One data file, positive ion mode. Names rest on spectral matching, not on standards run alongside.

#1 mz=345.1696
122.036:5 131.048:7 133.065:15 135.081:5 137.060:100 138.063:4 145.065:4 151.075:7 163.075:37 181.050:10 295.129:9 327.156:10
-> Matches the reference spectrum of Secoisolariciresinol. Formula C20H26O6, ion [M+H-H2O]+, structure COc1cc(CC(CO)C(CO)Cc2ccc(O)c(OC)c2)ccc1O. RT = 2.8 min.
Annotated peaks: 133.065 C9H9O+ | 135.081 C9H11O+ | 137.060 C8H9O2+ (piece *Cc1ccc(O)c(OC)c1) | 145.065 C10H9O+ | 151.075 C9H11O2+ | 163.075 C10H11O2+

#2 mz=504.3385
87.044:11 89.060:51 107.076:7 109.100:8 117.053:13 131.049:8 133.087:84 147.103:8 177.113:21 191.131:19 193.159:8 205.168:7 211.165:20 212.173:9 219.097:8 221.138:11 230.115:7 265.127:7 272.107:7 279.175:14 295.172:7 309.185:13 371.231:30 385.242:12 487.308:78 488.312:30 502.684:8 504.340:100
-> Composition C22H50NO11+; not identified further. This ion alone may not settle the call. (p = 0.91). RT = 2.9 min.
Annotated peaks: 87.044 C4H7O2+ | 89.060 C4H9O2+ | 109.100 C8H13+ | 131.049 C9H7O+ | 191.131 C12H17NO+• | 193.159 C13H21O+ | 221.138 C10H21O5+ | 265.127 C11H21O7+ | 371.231 C19H33NO6+• | 385.242 C17H37O9+ | 504.340 C22H50NO11+ (precursor)

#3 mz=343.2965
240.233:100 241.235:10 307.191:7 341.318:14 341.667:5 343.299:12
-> Composition C19H39N2O3+; not identified further. Likely class: Carboxylic acids and derivatives. (p = 0.97). RT = 4.6 min.
Annotated peaks: 240.233 C15H30NO+ | 343.299 C19H39N2O3+ (precursor)

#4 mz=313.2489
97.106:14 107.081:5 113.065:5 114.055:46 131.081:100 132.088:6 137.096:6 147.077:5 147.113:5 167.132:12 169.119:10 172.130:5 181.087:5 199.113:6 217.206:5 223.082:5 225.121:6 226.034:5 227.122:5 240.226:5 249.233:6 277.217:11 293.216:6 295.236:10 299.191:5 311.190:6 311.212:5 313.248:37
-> C17H33N2O3+; most likely C17H32N2O3 as [M+H]+. No structure assigned. (p = 0.92). RT = 5.3 min.
Annotated peaks: 107.081 C3H11N2O2+ | 114.055 C5H8NO2+ | 131.081 C5H11N2O2+ | 137.096 C9H13O+ | 147.077 C5H11N2O3+ | 147.113 C6H15N2O2+ | 249.233 C16H29N2+ (CH2O2 + H2O lost) | 313.248 C17H33N2O3+ (precursor)

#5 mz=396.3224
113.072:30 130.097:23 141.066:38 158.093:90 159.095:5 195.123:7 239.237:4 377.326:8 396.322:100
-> Ion formula probably C22H42N3O3+. Likely class: Carboxylic acids and derivatives. (p = 0.74). RT = 6.6 min.
Annotated peaks: 113.072 C5H9N2O+ | 130.097 C5H12N3O+ | 141.066 C6H9N2O2+ | 158.093 C6H12N3O2+ | 239.237 C16H31O+ | 396.322 C22H42N3O3+ (precursor)

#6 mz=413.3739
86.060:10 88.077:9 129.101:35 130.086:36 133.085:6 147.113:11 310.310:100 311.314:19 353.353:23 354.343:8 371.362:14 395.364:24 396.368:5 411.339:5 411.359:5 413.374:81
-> C24H49N2O3+; most likely C24H48N2O3 as [M+H]+. No structure assigned. (p = 0.96). RT = 7.0 min.
Annotated peaks: 86.060 C4H8NO+ | 129.101 C6H13N2O+ | 130.086 C6H12NO2+ | 147.113 C6H15N2O2+ | 310.310 C20H40NO+ | 353.353 C22H45N2O+ (C2H4O2 lost) | 371.362 C22H47N2O2+ (C2H2O lost) | 395.364 C24H47N2O2+ (H2O lost) | 413.374 C24H49N2O3+ (precursor)

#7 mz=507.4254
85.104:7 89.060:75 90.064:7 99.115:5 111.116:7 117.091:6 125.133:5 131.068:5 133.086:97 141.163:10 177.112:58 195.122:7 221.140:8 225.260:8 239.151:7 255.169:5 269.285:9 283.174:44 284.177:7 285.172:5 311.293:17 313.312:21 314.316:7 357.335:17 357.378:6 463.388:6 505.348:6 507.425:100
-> C28H59O7+; most likely C28H58O7 as [M+H]+. No structure assigned. Likely class: Organooxygen compounds. (p = 0.95). RT = 7.8 min.
Annotated peaks: 111.116 C8H15+ | 117.091 C6H13O2+ | 125.133 C9H17+ | 141.163 C10H21+ | 195.122 C8H19O5+ | 283.174 C12H27O7+ | 357.335 C22H45O3+ | 507.425 C28H59O7+ (precursor)
Chance of each structure for C28H58O7 [M+H]+: 38% CCCCCCCCCCCCCCCCOCCOCCOCCOCCOCCOCCO | 62% not listed

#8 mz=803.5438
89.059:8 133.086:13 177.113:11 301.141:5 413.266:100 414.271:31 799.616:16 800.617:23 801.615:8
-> Composition C48H76NaO8+; not identified further. Likely class: Steroids and steroid derivatives. (p = 0.99). RT = 8.2 min.
Annotated peaks: 301.141 C16H22NaO4+ | 413.266 C24H38NaO4+
